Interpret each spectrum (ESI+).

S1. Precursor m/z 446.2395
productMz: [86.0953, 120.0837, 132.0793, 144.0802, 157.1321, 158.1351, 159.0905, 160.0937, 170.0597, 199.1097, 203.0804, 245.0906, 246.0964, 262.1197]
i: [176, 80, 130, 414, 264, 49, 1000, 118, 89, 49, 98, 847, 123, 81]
assignment: ["C5H12N+", null, "C9H10N+", "C10H10N+", "C8H17N2O+", null, "C10H11N2+", null, "C11H8NO+", "C14H15O+", "C11H11N2O2+", "C13H13N2O3+", null, null]
Call: Ion C22H32N5O5+, likely [M+H]+ of C22H31N5O5; structure open. Likely class: Polypeptides. Confidence 0.99. It comes off at 223 s.
Chance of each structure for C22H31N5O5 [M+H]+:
  0.07 CC(C)CC(NC(=O)C(C)N)C(=O)NC(Cc1c[nH]c2ccccc12)C(=O)NCC(=O)O (in silico)
  0.03 CCC(C)C(NC(=O)C(C)N)C(=O)NC(Cc1c[nH]c2ccccc12)C(=O)NCC(=O)O (in silico)
  0.90 other

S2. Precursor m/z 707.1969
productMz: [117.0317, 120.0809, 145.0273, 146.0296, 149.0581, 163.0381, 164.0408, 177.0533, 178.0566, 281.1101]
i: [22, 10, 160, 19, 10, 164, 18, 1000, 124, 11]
assignment: [null, null, "C9H5O2+", null, null, "C9H7O3+", null, "C10H9O3+", null, null]
Call: Composition C36H35O15+; not identified further. Likely class: Organooxygen compounds. Confidence 0.96. It comes off at 287 s.

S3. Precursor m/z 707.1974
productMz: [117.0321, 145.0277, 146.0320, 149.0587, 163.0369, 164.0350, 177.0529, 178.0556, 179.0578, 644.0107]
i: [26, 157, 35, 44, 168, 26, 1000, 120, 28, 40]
assignment: [null, "C9H5O2+", null, "C9H9O2+", "C9H7O3+", null, "C10H9O3+", null, null, null]
Call: Ion C36H35O15+, likely [M+H]+ of C36H34O15; structure open. Confidence 0.92. It comes off at 293 s.
Chance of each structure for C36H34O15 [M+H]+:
  0.05 COc1cc(C=CC(=O)OC2CC(O)(C(=O)O)CC(OC(=O)C=Cc3ccc(O)c(O)c3)C2OC(=O)C=Cc2ccc(O)c(OC)c2)ccc1O (in silico)
  0.04 COc1cc(C=CC(=O)OC2CC(O)(C(=O)O)CC(OC(=O)C=Cc3ccc(O)c(OC)c3)C2OC(=O)C=Cc2ccc(O)c(O)c2)ccc1O (in silico)
  0.03 COC(=O)C1(O)CC(OC(=O)C=Cc2ccc(O)c(O)c2)C(OC(=O)C=Cc2ccc(O)c(O)c2)C(OC(=O)C=Cc2ccc(O)c(OC)c2)C1 (in silico)
  0.88 other

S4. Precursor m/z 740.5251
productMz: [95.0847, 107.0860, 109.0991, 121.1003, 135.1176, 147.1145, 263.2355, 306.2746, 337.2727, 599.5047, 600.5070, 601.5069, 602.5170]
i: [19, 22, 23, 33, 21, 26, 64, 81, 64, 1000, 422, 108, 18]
assignment: [null, null, null, null, null, null, "C18H31O+", "C20H36NO+", "C21H37O3+", "C39H67O4+ loss of C2H8NO4P", null, null, null]
Call: Fragments are those of a phosphatidylethanolamine. Mass fits PE 36:4, C41H74NO8P, as [M+H]+. It comes off at 439 s.

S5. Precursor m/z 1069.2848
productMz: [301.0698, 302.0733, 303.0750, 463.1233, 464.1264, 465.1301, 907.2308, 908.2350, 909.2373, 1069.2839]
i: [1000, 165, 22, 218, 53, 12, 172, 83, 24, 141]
assignment: ["C16H13O6+", null, null, null, null, null, null, null, null, "precursor"]
Call: Level 3: related to the [M]+ ion of a known compound, COc1cc(-c2[o+]c3cccc(OC4OC(CO)C(O)C(O)C4O)c3cc2OC2OC(COC3OC(C)C(OC(=O)C=Cc4ccc(O)cc4)C(O)C3O)C(O)C(O)C2O)cc(O)c1O, with +C7H4O4 (+152.0110 Da). That gives C50H53O26+. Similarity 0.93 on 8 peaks. It comes off at 228 s.

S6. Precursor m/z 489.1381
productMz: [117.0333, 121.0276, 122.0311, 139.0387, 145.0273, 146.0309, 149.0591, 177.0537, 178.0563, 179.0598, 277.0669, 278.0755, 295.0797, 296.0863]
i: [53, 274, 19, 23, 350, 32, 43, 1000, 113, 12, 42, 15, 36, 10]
assignment: ["C8H5O+", "C7H5O2+", null, null, "C9H5O2+", null, "C9H9O2+", "C10H9O3+", null, null, "C14H13O6+", null, "C14H15O7+ loss of C10H10O4", null]
Call: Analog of 4-Caffeoyl-5-feruloylquinic acid (COc1cc(C=CC(=O)OC2CC(O)(C(=O)O)CC(O)C2OC(=O)C=Cc2ccc(O)c(O)c2)ccc1O); mass difference -42.0106, -C2H2O. Ion C24H25O11+, neutral C24H24O11. The formula is firmer than the structure. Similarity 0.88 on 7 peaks. It comes off at 258 s.

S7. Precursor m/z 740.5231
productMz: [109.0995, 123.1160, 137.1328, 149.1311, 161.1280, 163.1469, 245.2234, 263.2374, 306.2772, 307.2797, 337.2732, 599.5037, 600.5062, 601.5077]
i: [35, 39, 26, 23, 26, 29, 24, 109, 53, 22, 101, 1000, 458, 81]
assignment: [null, null, null, null, null, null, null, "C18H31O+", "C20H36NO+", null, "C21H37O3+", "C39H67O4+ loss of C2H8NO4P", null, null]
Call: PE 36:4, C41H74NO8P, [M+H]+; phosphatidylethanolamine by its class-specific fragments. Only the total of carbons and double bonds is known. It comes off at 466 s.

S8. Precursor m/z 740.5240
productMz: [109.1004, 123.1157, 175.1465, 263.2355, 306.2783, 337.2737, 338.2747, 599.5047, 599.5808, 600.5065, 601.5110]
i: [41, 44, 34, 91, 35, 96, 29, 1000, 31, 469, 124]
assignment: ["C8H13+", "C9H15+", null, "C18H31O+", null, null, null, "C39H67O4+ loss of C2H8NO4P", null, null, null]
Call: [M+H]+ of PE 36:4, C41H74NO8P (rule-based lipid annotation). Only the total of carbons and double bonds is known. It comes off at 435 s.

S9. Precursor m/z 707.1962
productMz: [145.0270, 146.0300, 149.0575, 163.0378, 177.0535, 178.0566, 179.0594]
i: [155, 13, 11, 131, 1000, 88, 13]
assignment: ["C9H5O2+", null, null, "C9H7O3+", "C10H9O3+", null, null]
Call: Composition C36H35O15+; not identified further. Likely class: Organooxygen compounds. Confidence 0.96. It comes off at 291 s.

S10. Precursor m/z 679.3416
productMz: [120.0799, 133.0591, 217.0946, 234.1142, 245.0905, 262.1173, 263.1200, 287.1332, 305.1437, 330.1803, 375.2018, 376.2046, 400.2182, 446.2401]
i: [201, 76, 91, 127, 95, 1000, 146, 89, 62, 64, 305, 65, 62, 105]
assignment: ["C8H10N+", "C4H9N2O3+", null, null, "C13H13N2O3+", "C13H16N3O3+", null, null, null, null, null, null, null, null]
Call: Ion C30H47N8O10+, likely [M+H]+ of C30H46N8O10; structure open. Confidence 0.96. It comes off at 205 s.
Chance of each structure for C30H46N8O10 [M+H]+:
  0.13 CC(C)CC(NC(=O)C(CC(N)=O)NC(=O)C(N)Cc1ccccc1)C(=O)NC(C)C(=O)NC(C(=O)NC(CC(N)=O)C(=O)O)C(C)O (in silico)
  0.87 other

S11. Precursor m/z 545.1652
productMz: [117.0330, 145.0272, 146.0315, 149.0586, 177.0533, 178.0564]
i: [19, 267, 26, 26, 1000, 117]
assignment: ["C8H5O+", "C9H5O2+", null, "C9H9O2+ (*C=Cc1ccc(O)c(OC)c1)", "C10H9O3+ feruloyl acylium", null]
Call: 4,5-Diferuloylquinic acid, C27H28O12, [M+H]+, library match (level 2). SMILES OC1CC(O)(C(=O)O)CC(OC(=O)C=Cc2ccc(O)c(OC)c2)C1OC(=O)C=Cc1ccc(O)c(OC)c1. Compound class: Organooxygen compounds. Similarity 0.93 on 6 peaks. It comes off at 283 s.

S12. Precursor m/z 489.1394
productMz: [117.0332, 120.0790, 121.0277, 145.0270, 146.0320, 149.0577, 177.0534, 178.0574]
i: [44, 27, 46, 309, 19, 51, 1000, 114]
assignment: ["C8H5O+", null, "C7H5O2+", "C9H5O2+", null, "C9H9O2+", "C10H9O3+", null]
Call: Composition C24H25O11+; not identified further. Confidence 0.96. It comes off at 268 s.

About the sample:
Source given for the study: food metagenome
Instrument: maXis
Method: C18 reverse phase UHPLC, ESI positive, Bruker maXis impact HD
Extract: ethanol-water (19:1)
Setting: solid material, frozen
Food category: food_source_plant
Material: Sweet_potato_baked_peel_eaten_fat_added_in_cooking
Study: GFOP - Food - Beverage - Data set 1
Keywords: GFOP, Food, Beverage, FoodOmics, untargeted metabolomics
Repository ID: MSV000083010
